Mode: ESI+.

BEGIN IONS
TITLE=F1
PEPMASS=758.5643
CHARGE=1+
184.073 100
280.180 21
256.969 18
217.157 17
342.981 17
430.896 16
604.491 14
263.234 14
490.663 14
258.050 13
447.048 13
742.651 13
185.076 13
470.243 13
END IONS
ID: [M+H]+ of PC 34:2, C42H80NO8P (rule-based lipid annotation). It comes off at 473 s.
Peak formulas, by exact mass: 604.491 C37H66NO5+ (C5H15O3P lost); 184.073 C5H15NO4P+

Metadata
MS platform: maXis
Method: C18 reversed phase, ESI, maXis Q-TOF
Run type: blank
Title: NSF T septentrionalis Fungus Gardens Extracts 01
